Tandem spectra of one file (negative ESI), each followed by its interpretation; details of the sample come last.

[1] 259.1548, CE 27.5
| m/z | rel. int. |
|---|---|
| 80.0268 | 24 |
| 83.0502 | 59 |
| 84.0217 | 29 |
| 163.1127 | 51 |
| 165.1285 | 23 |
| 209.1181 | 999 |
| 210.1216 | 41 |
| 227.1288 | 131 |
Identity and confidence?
C13H23O5-; most likely C13H24O5 as [M-H]-. No structure assigned. Estimated probability 0.99.
Annotated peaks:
- 83.0502 C5H7O-
- 163.1127 C11H15O-
- 209.1181 C12H17O3-
- 227.1288 C12H19O4-

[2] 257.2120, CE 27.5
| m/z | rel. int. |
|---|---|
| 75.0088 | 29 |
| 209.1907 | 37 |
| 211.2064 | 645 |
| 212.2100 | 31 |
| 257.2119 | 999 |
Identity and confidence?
Ion formula C15H29O3-; adduct and structure open. Likely class: Fatty Acyls. Estimated probability 1.00.
Annotated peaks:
- 75.0088 C2H3O3-
- 209.1907 C14H25O-
- 211.2064 C14H27O-
- 257.2119 C15H29O3- precursor

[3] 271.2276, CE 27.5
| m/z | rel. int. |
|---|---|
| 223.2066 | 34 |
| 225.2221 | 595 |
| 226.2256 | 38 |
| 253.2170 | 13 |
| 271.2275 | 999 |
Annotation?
Ion formula C16H31O3-; adduct and structure open. Likely class: Fatty Acyls. Estimated probability 1.00.
Annotated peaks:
- 223.2066 C15H27O-
- 225.2221 C15H29O-
- 271.2275 C16H31O3- precursor

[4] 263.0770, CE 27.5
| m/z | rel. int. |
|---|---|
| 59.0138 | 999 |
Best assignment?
C10H15O8-; most likely C10H16O8 as [M-H]-. No structure assigned. Estimated probability 0.74.
Annotated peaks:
- 59.0138 C2H3O2-

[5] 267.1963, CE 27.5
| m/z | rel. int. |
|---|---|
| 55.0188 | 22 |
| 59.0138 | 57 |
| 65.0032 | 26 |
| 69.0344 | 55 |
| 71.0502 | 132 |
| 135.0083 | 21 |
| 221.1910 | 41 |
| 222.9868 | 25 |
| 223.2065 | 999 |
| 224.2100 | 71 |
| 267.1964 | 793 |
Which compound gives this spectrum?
C16H27O3-; most likely C16H28O3 as [M-H]-. No structure assigned. Estimated probability 0.98.
Annotated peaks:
- 59.0138 C2H3O2-
- 69.0344 C4H5O-
- 71.0502 C4H7O-
- 221.1910 C15H25O-
- 223.2065 C15H27O-
- 267.1964 C16H27O3- precursor

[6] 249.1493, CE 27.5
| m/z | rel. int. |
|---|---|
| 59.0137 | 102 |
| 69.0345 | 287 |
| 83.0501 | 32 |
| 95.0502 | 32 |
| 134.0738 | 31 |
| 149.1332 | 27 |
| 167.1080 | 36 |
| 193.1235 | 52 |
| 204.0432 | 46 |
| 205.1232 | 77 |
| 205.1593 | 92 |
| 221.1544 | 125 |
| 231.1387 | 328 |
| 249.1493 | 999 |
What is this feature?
Ion formula C15H21O3-; adduct and structure open. Likely class: Fatty Acyls. Estimated probability 1.00.
Annotated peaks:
- 59.0137 C2H3O2-
- 69.0345 C4H5O-
- 83.0501 C5H7O-
- 95.0502 C6H7O-
- 149.1332 C11H17-
- 167.1080 C10H15O2-
- 193.1235 C12H17O2-
- 205.1232 C13H17O2-
- 205.1593 C14H21O-
- 221.1544 C14H21O2-
- 231.1387 C15H19O2-
- 249.1493 C15H21O3- precursor

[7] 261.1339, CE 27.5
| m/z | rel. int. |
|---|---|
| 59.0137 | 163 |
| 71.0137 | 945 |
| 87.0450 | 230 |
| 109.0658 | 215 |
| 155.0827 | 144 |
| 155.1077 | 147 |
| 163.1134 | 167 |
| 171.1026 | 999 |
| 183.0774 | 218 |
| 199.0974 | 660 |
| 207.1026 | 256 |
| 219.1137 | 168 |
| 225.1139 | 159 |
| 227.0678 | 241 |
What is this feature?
C12H21O6-; most likely C12H22O6 as [M-H]-. No structure assigned. Estimated probability 0.95.
Annotated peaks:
- 59.0137 C2H3O2-
- 71.0137 C3H3O2-
- 87.0450 C4H7O2-
- 109.0658 C7H9O-
- 155.1077 C9H15O2-
- 163.1134 C11H15O-
- 171.1026 C9H15O3-
- 199.0974 C10H15O4-
- 207.1026 C12H15O3-
- 225.1139 C12H17O4-

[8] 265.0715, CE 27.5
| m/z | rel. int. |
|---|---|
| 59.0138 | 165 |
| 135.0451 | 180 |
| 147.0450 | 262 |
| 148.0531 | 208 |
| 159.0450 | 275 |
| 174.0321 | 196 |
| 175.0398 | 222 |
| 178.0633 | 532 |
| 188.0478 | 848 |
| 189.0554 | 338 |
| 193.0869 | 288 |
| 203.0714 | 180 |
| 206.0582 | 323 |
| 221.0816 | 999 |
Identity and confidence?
C13H13O6-; most likely C13H14O6 as [M-H]-. No structure assigned. Estimated probability 0.99.
Annotated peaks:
- 59.0138 C2H3O2-
- 135.0451 C8H7O2-
- 147.0450 C9H7O2-
- 148.0531 C9H8O2-•
- 159.0450 C10H7O2-
- 174.0321 C10H6O3-•
- 175.0398 C10H7O3-
- 178.0633 C10H10O3-•
- 188.0478 C11H8O3-•
- 189.0554 C11H9O3-
- 193.0869 C11H13O3-
- 203.0714 C12H11O3-
- 206.0582 C11H10O4-•
- 221.0816 C12H13O4-

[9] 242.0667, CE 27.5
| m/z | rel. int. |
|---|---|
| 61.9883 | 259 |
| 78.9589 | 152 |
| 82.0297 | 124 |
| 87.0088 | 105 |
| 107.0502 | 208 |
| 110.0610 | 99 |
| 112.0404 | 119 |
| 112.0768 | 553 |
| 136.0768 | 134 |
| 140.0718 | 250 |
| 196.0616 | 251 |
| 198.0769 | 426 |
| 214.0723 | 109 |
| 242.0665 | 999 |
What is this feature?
Ion formula C10H12NO6-; adduct and structure open. Estimated probability 1.00.
Annotated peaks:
- 82.0297 C4H4NO-
- 87.0088 C3H3O3-
- 107.0502 C7H7O-
- 110.0610 C6H8NO-
- 112.0404 C5H6NO2-
- 112.0768 C6H10NO-
- 136.0768 C8H10NO-
- 140.0718 C7H10NO2-
- 196.0616 C9H10NO4-
- 198.0769 C9H12NO4-
- 214.0723 C9H12NO5-
- 242.0665 C10H12NO6- precursor

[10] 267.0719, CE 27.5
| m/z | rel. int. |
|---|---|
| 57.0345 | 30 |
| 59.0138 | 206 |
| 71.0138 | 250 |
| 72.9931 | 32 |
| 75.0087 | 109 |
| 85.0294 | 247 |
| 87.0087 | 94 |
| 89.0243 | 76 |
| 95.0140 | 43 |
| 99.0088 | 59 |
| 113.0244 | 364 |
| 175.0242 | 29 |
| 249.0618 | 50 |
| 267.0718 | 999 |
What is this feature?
C9H15O9-; most likely C9H16O9 as [M-H]-. No structure assigned. Estimated probability 0.99.
Annotated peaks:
- 57.0345 C3H5O-
- 59.0138 C2H3O2-
- 71.0138 C3H3O2-
- 72.9931 C2HO3-
- 75.0087 C2H3O3-
- 85.0294 C4H5O2-
- 87.0087 C3H3O3-
- 89.0243 C3H5O3-
- 95.0140 C5H3O2-
- 99.0088 C4H3O3-
- 113.0244 C5H5O3-
- 175.0242 C6H7O6-
- 249.0618 C9H13O8-
- 267.0718 C9H15O9- precursor
Possible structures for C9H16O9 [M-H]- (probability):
- O=C(O)C1OC(OCC(O)CO)C(O)C(O)C1O (in silico) 6%
- O=C(O)C1OC(C(O)C(O)CO)C(O)C(O)C1O 5%
- O=C(O)C1OC(OC(CO)CO)C(O)C(O)C1O (in silico) 4%
- none of these 85%

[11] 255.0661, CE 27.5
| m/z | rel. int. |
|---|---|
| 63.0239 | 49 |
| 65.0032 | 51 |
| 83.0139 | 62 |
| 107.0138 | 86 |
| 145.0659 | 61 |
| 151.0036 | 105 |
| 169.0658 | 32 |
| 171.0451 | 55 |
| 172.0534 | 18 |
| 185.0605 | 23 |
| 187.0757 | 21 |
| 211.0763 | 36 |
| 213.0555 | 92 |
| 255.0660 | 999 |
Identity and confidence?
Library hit: Pinocembrin; C15H12O4; [M-H]-; O=C1CC(c2ccccc2)Oc2cc(O)cc(O)c21. No standard was run, so an isomer is possible. Belongs to Flavonoids.
Annotated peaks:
- 63.0239 C5H3-
- 65.0032 C4HO-
- 83.0139 C4H3O2-
- 169.0658 C12H9O-
- 171.0451 C11H7O2-
- 172.0534 C11H8O2-•
- 185.0605 C12H9O2-
- 211.0763 C14H11O2-
- 213.0555 C13H9O3-
- 255.0660 C15H11O4- precursor

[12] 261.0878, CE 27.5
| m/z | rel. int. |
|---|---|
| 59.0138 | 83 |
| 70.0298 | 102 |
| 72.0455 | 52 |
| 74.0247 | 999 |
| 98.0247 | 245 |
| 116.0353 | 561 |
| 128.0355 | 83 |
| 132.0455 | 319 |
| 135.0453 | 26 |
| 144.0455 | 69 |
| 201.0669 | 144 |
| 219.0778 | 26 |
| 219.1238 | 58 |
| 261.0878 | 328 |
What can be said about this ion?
Ion formula C13H13N2O4-; adduct and structure open. Estimated probability 1.00.
Annotated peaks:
- 59.0138 C2H3O2-
- 70.0298 C3H4NO-
- 72.0455 C3H6NO-
- 74.0247 C2H4NO2-
- 98.0247 C4H4NO2-
- 116.0353 C4H6NO3-
- 128.0355 C5H6NO3-
- 132.0455 C8H6NO-
- 144.0455 C9H6NO-
- 201.0669 C11H9N2O2-
- 261.0878 C13H13N2O4- precursor

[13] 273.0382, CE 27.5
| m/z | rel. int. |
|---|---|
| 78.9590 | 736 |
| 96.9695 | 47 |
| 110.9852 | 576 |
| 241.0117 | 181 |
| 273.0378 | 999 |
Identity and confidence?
Ion formula C7H14O9P-; adduct and structure open. Estimated probability 1.00.
Annotated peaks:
- 78.9590 O3P-
- 96.9695 H2O4P-
- 110.9852 CH4O4P-
- 241.0117 C6H10O8P-
- 273.0378 C7H14O9P- precursor

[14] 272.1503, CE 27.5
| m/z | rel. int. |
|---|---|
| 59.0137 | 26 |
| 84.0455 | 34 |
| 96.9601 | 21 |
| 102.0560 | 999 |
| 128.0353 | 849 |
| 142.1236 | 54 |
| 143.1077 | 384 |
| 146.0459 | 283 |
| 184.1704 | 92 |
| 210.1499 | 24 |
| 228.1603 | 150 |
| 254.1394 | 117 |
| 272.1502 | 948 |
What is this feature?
Ion formula C13H22NO5-; adduct and structure open. Likely class: Carboxylic acids and derivatives. Estimated probability 1.00.
Annotated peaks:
- 102.0560 C4H8NO2-
- 128.0353 C5H6NO3-
- 142.1236 C8H16NO-
- 143.1077 C8H15O2-
- 146.0459 C5H8NO4-
- 184.1704 C11H22NO-
- 228.1603 C12H22NO3-
- 254.1394 C13H20NO4-
- 272.1502 C13H22NO5- precursor

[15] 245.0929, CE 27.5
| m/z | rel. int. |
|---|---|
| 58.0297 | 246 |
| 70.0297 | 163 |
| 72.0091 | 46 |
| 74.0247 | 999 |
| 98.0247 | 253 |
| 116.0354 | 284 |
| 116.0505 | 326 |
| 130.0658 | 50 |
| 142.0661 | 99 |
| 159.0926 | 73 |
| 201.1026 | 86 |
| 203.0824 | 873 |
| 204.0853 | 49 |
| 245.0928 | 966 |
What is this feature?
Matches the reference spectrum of N-Acetyltryptophan. Formula C13H14N2O3, ion [M-H]-, structure CC(=O)NC(Cc1c[nH]c2ccccc12)C(=O)O. Compound class: Carboxylic acids and derivatives.
Annotated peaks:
- 58.0297 C2H4NO-
- 70.0297 C3H4NO-
- 72.0091 C2H2NO2-
- 74.0247 C2H4NO2- glycinate
- 98.0247 C4H4NO2-
- 116.0354 C4H6NO3- (piece *C(NC(C)=O)C(=O)O)
- 116.0505 C8H6N- (piece *c1c[nH]c2ccccc12)
- 130.0658 C9H8N- (piece *Cc1c[nH]c2ccccc12)
- 142.0661 C10H8N-
- 159.0926 C10H11N2-
- 203.0824 C11H11N2O2-
- 245.0928 C13H13N2O3- precursor

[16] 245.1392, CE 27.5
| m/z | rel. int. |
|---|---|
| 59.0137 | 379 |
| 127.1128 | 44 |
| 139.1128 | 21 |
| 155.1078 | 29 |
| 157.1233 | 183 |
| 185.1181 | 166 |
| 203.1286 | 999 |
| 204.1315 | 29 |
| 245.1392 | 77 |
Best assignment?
Ion formula C12H21O5-; adduct and structure open. Estimated probability 1.00.
Annotated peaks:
- 59.0137 C2H3O2-
- 127.1128 C8H15O-
- 157.1233 C9H17O2-
- 185.1181 C10H17O3-
- 203.1286 C10H19O4-
- 245.1392 C12H21O5- precursor

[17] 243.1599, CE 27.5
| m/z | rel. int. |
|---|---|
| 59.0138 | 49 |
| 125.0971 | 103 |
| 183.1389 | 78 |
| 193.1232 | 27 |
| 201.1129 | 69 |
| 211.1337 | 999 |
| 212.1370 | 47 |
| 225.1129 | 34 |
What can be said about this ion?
Ion formula C13H23O4-; adduct and structure open. Estimated probability 1.00.
Annotated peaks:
- 59.0138 C2H3O2-
- 125.0971 C8H13O-
- 183.1389 C11H19O2-
- 201.1129 C10H17O4-
- 211.1337 C12H19O3-

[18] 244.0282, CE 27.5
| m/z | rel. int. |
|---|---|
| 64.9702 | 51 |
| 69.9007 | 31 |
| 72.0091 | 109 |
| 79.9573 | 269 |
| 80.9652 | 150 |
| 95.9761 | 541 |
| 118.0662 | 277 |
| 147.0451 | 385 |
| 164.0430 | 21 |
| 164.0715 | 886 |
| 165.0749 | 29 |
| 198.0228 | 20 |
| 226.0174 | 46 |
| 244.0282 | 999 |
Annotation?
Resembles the [M-H]- spectrum of 3-Phenyllactic acid sulfate (O=C(O)C(Cc1ccccc1)OS(=O)(=O)O, m/z 245.0125); the precursor differs by +HN -O. Formula C9H11NO5S, [M-H]-. The formula is firmer than the structure.
Annotated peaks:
- 72.0091 C2H2NO2-
- 118.0662 C8H8N-
- 147.0451 C9H7O2-
- 164.0715 C9H10NO2-
- 244.0282 C9H10NO5S- precursor

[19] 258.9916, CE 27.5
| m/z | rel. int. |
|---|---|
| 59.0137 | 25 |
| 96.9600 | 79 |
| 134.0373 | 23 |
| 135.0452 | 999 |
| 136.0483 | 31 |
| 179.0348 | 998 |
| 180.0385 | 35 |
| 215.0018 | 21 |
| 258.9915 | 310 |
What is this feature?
C9H7O7S-; most likely C9H8O7S as [M-H]-. No structure assigned. Likely class: Cinnamic acids and derivatives. Estimated probability 0.97.
Annotated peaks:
- 96.9600 HO4S-
- 135.0452 C8H7O2-
- 179.0348 C9H7O4-
- 258.9915 C9H7O7S- precursor
Possible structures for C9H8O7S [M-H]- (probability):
- caffeic acid 3-sulfate, O=C(O)C=Cc1ccc(O)c(OS(=O)(=O)O)c1 12%
- Caffeic acid 4-O-sulfate, O=C(O)C=Cc1ccc(OS(=O)(=O)O)c(O)c1 11%
- none of these 77%

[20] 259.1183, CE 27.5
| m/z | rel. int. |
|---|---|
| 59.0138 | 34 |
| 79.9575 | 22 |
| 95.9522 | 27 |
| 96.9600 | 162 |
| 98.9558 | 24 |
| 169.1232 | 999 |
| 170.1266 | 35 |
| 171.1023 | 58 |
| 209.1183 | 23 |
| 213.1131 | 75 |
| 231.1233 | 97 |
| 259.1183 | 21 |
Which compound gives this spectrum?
Ion formula C12H19O6-; adduct and structure open. Estimated probability 1.00.
Annotated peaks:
- 169.1232 C10H17O2-
- 171.1023 C9H15O3-
- 213.1131 C11H17O4-
- 231.1233 C11H19O5-
- 259.1183 C12H19O6- precursor

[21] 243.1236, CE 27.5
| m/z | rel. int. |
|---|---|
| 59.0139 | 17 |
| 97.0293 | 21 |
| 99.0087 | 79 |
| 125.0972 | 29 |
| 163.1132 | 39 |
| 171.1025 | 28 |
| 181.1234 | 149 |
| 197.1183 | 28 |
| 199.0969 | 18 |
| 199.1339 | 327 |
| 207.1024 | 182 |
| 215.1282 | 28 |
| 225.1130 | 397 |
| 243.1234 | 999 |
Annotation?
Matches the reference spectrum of 4-Oxododecanedioic acid. Formula C12H20O5, ion [M-H]-, structure O=C(O)CCCCCCCC(=O)CCC(=O)O. In shorthand, FA 12:2;O3. Isomers are not excluded. Compound class: Keto acids and derivatives.
Annotated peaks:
- 59.0139 C2H3O2- acetate or sugar cross-ring ion
- 97.0293 C5H5O2-
- 99.0087 C4H3O3- (piece *C(=O)CCC(=O)O)
- 125.0972 C8H13O-
- 163.1132 C11H15O-
- 181.1234 C11H17O2-
- 197.1183 C11H17O3-
- 199.1339 C11H19O3-
- 207.1024 C12H15O3-
- 225.1130 C12H17O4-
- 243.1234 C12H19O5- precursor

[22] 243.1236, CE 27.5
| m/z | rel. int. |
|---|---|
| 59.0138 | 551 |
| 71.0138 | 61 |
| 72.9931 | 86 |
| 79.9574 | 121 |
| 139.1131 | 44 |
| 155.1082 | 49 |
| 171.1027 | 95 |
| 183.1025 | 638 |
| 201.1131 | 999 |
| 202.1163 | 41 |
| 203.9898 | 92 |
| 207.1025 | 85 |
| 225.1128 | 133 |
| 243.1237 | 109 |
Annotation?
Ion formula C12H19O5-; adduct and structure open. Estimated probability 1.00.
Annotated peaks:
- 59.0138 C2H3O2-
- 71.0138 C3H3O2-
- 72.9931 C2HO3-
- 139.1131 C9H15O-
- 155.1082 C9H15O2-
- 171.1027 C9H15O3-
- 183.1025 C10H15O3-
- 201.1131 C10H17O4-
- 207.1025 C12H15O3-
- 225.1128 C12H17O4-
- 243.1237 C12H19O5- precursor

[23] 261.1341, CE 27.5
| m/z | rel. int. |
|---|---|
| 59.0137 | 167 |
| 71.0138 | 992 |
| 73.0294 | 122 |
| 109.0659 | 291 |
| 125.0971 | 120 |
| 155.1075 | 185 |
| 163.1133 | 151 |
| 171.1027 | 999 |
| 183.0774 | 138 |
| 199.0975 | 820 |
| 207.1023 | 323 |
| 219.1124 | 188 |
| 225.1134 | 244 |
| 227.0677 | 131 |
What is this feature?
C12H21O6-; most likely C12H22O6 as [M-H]-. No structure assigned. Estimated probability 0.97.
Annotated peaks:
- 59.0137 C2H3O2-
- 71.0138 C3H3O2-
- 73.0294 C3H5O2-
- 109.0659 C7H9O-
- 125.0971 C8H13O-
- 155.1075 C9H15O2-
- 163.1133 C11H15O-
- 171.1027 C9H15O3-
- 199.0975 C10H15O4-
- 207.1023 C12H15O3-
- 225.1134 C12H17O4-

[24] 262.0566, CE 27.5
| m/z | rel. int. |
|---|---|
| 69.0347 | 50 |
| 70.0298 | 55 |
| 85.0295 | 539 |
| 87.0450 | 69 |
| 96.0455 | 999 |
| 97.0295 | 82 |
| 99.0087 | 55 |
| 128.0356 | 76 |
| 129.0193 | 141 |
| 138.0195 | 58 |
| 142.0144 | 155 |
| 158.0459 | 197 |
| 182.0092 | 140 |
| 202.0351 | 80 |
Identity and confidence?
C9H12NO8-; most likely C9H13NO8 as [M-H]-. No structure assigned. Estimated probability 0.95.
Annotated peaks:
- 69.0347 C4H5O-
- 70.0298 C3H4NO-
- 85.0295 C4H5O2-
- 87.0450 C4H7O2-
- 96.0455 C5H6NO-
- 97.0295 C5H5O2-
- 99.0087 C4H3O3-
- 128.0356 C5H6NO3-
- 129.0193 C5H5O4-
- 138.0195 C6H4NO3-
- 142.0144 C5H4NO4-
- 158.0459 C6H8NO4-
- 182.0092 C7H4NO5-
- 202.0351 C7H8NO6-
Possible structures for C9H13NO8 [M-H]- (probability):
- Ascorbalamic acid, O=C(O)C1CC(O)(C2(O)OCC(O)C2O)C(=O)N1 27%
- O=C1NC(=O)C(C2OC(CO)C(O)C(O)C2O)O1 5%
- none of these 68%

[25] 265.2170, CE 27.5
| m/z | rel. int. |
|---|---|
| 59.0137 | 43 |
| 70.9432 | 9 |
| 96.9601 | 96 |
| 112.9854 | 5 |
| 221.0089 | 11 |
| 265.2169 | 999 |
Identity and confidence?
No annotation.

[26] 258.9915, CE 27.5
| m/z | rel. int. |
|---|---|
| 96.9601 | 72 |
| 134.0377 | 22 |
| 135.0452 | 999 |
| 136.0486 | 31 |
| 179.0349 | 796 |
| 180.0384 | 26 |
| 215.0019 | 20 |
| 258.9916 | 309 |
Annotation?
C9H7O7S-; most likely C9H8O7S as [M-H]-. No structure assigned. Likely class: Cinnamic acids and derivatives. Estimated probability 0.98.
Annotated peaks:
- 96.9601 HO4S-
- 135.0452 C8H7O2-
- 179.0349 C9H7O4-
- 258.9916 C9H7O7S- precursor
Possible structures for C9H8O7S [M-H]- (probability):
- caffeic acid 3-sulfate, O=C(O)C=Cc1ccc(O)c(OS(=O)(=O)O)c1 12%
- Caffeic acid 4-O-sulfate, O=C(O)C=Cc1ccc(OS(=O)(=O)O)c(O)c1 11%
- none of these 77%

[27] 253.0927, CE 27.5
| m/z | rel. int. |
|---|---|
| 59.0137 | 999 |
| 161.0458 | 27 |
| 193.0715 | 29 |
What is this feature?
Ion formula C9H17O8-; adduct and structure open. Likely class: Organooxygen compounds. Estimated probability 1.00.
Annotated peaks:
- 59.0137 C2H3O2-

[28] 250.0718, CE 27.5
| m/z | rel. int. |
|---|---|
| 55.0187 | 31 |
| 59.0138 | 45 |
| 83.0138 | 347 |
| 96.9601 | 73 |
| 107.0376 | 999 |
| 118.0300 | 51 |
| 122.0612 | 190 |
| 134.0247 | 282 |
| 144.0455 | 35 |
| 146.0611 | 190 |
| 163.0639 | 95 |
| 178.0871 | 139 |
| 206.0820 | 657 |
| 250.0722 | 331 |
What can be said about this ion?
C12H12NO5-; most likely C12H13NO5 as [M-H]-. No structure assigned. Estimated probability 1.00.
Annotated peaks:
- 59.0138 C2H3O2-
- 83.0138 C4H3O2-
- 107.0376 C6H5NO-•
- 118.0300 C7H4NO-
- 122.0612 C7H8NO-
- 134.0247 C7H4NO2-
- 146.0611 C9H8NO-
- 178.0871 C10H12NO2-
- 206.0820 C11H12NO3-
- 250.0722 C12H12NO5- precursor

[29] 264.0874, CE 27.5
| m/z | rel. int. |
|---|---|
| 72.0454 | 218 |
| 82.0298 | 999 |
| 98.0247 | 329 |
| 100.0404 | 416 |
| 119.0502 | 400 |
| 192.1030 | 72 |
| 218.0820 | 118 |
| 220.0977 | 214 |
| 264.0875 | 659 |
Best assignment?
Ion formula C13H14NO5-; adduct and structure open. Estimated probability 1.00.
Annotated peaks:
- 72.0454 C3H6NO-
- 82.0298 C4H4NO-
- 98.0247 C4H4NO2-
- 100.0404 C4H6NO2-
- 119.0502 C8H7O-
- 192.1030 C11H14NO2-
- 218.0820 C12H12NO3-
- 220.0977 C12H14NO3-
- 264.0875 C13H14NO5- precursor

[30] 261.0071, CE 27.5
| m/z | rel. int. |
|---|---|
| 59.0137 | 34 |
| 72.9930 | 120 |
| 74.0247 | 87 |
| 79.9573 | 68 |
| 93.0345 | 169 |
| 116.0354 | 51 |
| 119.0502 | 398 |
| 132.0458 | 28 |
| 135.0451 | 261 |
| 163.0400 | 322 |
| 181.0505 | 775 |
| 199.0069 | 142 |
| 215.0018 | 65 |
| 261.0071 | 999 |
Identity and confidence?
Ion formula C9H9O7S-; adduct and structure open. Estimated probability 1.00.
Annotated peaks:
- 59.0137 C2H3O2-
- 72.9930 C2HO3-
- 93.0345 C6H5O-
- 119.0502 C8H7O-
- 135.0451 C8H7O2-
- 163.0400 C9H7O3-
- 181.0505 C9H9O4-
- 199.0069 C8H7O4S-
- 215.0018 C8H7O5S-
- 261.0071 C9H9O7S- precursor

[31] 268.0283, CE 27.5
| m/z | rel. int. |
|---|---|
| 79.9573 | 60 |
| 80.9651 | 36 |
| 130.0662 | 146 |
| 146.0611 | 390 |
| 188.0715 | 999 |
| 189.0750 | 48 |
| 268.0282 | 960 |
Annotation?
Ion formula C11H10NO5S-; adduct and structure open. Estimated probability 0.92.
Annotated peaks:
- 130.0662 C9H8N-
- 146.0611 C9H8NO-
- 188.0715 C11H10NO2-
- 268.0282 C11H10NO5S- precursor

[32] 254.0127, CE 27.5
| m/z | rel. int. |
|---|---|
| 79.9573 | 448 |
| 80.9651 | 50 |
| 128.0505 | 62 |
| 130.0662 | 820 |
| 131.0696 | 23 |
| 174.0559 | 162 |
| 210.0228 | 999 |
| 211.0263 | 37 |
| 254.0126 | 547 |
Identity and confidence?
C10H8NO5S-; most likely C10H9NO5S as [M-H]-. No structure assigned. Likely class: Indoles and derivatives. Estimated probability 1.00.
Annotated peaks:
- 80.9651 HO3S-
- 128.0505 C9H6N-
- 130.0662 C9H8N-
- 174.0559 C10H8NO2-
- 210.0228 C9H8NO3S-
- 254.0126 C10H8NO5S- precursor
Possible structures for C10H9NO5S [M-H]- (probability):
- 2-(2-sulfo-1H-indol-3-yl)acetic acid, O=C(O)Cc1c(S(=O)(=O)O)[nH]c2ccccc12 37%
- 2-(1-sulfoindol-3-yl)acetic acid, O=C(O)Cc1cn(S(=O)(=O)O)c2ccccc12 12%
- 3-sulfo-1,2-dihydroquinoline-4-carboxylic acid, O=C(O)C1=C(S(=O)(=O)O)CNc2ccccc21 7%
- none of these 44%

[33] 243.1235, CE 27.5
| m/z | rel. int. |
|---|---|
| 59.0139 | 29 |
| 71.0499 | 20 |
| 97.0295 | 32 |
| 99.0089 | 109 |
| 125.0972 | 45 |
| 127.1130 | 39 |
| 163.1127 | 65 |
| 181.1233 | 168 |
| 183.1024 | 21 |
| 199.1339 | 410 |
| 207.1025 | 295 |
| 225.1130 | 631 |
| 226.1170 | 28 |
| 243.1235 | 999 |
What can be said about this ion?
Level 2: 4-Oxododecanedioic acid | C12H20O5 | [M-H]- | O=C(O)CCCCCCCC(=O)CCC(=O)O. Class: Organic acids and derivatives > Keto acids and derivatives.
Annotated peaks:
- 59.0139 C2H3O2- acetate or sugar cross-ring ion
- 71.0499 C4H7O-
- 97.0295 C5H5O2-
- 99.0089 C4H3O3- (piece *C(=O)CCC(=O)O)
- 125.0972 C8H13O-
- 163.1127 C11H15O-
- 181.1233 C11H17O2-
- 183.1024 C10H15O3-
- 199.1339 C11H19O3-
- 207.1025 C12H15O3-
- 225.1130 C12H17O4-
- 243.1235 C12H19O5- precursor

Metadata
Source given for the study: Coffea arabica
Mass spectrometer: Q Exactive
Study: Reference metabolome of Coffea arabica, several tissues, redundant spectra removed
